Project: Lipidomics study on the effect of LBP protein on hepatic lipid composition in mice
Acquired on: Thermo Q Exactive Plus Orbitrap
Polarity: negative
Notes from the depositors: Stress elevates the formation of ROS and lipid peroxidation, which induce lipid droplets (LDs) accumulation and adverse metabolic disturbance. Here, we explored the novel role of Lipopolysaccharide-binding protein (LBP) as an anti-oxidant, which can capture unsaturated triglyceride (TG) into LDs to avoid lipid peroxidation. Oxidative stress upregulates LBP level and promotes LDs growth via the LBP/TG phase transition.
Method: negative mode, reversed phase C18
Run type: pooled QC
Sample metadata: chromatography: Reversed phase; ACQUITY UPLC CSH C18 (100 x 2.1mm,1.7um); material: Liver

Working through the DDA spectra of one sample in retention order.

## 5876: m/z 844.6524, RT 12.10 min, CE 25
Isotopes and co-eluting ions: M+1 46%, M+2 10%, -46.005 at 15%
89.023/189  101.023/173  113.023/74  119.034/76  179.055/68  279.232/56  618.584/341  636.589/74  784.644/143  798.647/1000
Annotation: The ion is C47H90NO11-.
Assigned peaks: 101.023 C4H5O3- | 113.023 C5H5O3- | 119.034 C4H7O4- | 279.232 C18H31O2- | 618.584 C40H76NO3- | 798.647 C46H88NO9- loss of CH2O2

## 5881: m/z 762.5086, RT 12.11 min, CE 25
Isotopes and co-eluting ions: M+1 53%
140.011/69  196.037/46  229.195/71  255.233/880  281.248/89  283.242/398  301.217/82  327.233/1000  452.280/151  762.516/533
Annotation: Lipid: PE 16:0_22:6 (C43H74NO8P, [M-H]-).
Assigned peaks: 140.011 C2H7NO4P- | 196.037 C5H11NO5P- | 255.233 C16H31O2- | 281.248 C18H33O2- | 283.242 C21H31- | 301.217 C20H29O2- | 327.233 C22H31O2- | 452.280 C28H38NO4- | 762.516 precursor

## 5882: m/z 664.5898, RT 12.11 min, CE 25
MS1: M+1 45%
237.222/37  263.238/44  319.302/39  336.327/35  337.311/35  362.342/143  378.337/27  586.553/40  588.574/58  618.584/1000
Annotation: The ion is C41H78NO5-.
Assigned peaks: 263.238 C18H31O- | 362.342 C24H44NO- | 618.584 C40H76NO3- loss of CH2O2

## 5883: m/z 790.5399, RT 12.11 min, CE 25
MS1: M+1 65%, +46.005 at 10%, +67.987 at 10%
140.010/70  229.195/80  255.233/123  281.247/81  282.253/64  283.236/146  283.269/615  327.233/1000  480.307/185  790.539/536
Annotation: Likely formula C45H78NO8P ([M-H]-, ion C45H77NO8P-).
Assigned peaks: 229.195 C17H25- | 255.233 C16H31O2- | 327.233 C22H31O2- | 790.539 precursor

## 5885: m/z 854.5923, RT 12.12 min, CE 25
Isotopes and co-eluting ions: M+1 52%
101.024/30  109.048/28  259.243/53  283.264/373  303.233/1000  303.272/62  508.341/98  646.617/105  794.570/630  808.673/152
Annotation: phosphatidylcholine; PC 18:0_20:4; C46H84NO8P; [M+HCOO]-. Double-bond positions are not determined.
Assigned peaks: 259.243 C19H31- | 283.264 C18H35O2- | 303.233 C20H31O2- | 508.341 C25H51NO7P- | 794.570 C45H81NO8P- loss of C2H4O2

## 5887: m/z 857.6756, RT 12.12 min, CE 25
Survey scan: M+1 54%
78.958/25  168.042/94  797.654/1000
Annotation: [M+HCOO]- of SM 42:2;O2, C47H93N2O6P.
Assigned peaks: 168.042 C4H11NO4P- | 797.654 C46H90N2O6P- loss of C2H4O2

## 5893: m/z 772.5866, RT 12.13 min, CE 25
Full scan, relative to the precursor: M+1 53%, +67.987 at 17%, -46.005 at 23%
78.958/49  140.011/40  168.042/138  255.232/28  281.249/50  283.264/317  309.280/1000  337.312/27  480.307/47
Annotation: [M-H]- of PE 18:0_20:1, C43H84NO8P (rule-based lipid annotation). Chain lengths come from the fragments; sn-positions and double-bond positions are open.
Assigned peaks: 168.042 C4H11NO4P- | 281.249 C18H33O2- | 283.264 C18H35O2- | 309.280 C20H37O2-

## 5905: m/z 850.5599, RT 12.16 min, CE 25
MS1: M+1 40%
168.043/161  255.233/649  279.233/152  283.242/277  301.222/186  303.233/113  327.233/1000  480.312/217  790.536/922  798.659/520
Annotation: PC 16:0_22:6, C46H80NO8P, [M+HCOO]-; phosphatidylcholine by its class-specific fragments. Chain lengths come from the fragments; sn-positions and double-bond positions are open.
Assigned peaks: 168.043 C4H11NO4P- | 255.233 C16H31O2- | 279.233 C18H31O2- | 303.233 C20H31O2- | 327.233 C22H31O2- | 480.312 C30H42NO4- | 790.536 C45H77NO8P- loss of C2H4O2

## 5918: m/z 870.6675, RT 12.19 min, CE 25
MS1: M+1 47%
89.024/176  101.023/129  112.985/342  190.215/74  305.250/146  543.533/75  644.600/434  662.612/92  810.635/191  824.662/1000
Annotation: The ion is C49H92NO11-. Class: Sphingolipids.
Assigned peaks: 89.024 C3H5O3- | 644.600 C42H78NO3- | 824.662 C48H90NO9- loss of CH2O2

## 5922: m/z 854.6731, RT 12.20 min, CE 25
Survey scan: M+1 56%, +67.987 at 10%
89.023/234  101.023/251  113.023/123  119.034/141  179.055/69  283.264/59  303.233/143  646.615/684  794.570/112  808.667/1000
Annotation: The ion is C49H92NO10-.
Assigned peaks: 113.023 C5H5O3- | 119.034 C4H7O4- | 179.055 C6H11O6- | 283.264 C18H35O2- | 303.233 C20H31O2- | 646.615 C42H80NO3- | 808.667 C48H90NO8- loss of CH2O2

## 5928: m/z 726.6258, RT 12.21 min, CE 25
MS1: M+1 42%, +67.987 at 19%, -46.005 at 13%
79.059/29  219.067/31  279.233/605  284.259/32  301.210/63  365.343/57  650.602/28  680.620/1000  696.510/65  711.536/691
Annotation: The ion is C43H84NO7-.
Assigned peaks: 279.233 C18H31O2- | 680.620 C42H82NO5- loss of CH2O2

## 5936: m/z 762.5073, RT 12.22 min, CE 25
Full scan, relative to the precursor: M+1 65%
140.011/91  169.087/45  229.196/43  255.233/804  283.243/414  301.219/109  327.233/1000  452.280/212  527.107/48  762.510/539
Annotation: phosphatidylethanolamine; PE 16:0_22:6; C43H74NO8P; [M-H]-.
Assigned peaks: 169.087 C9H13O3- | 229.196 C17H25- | 255.233 C16H31O2- | 283.243 C21H31- | 327.233 C22H31O2- | 452.280 C28H38NO4- | 762.510 precursor
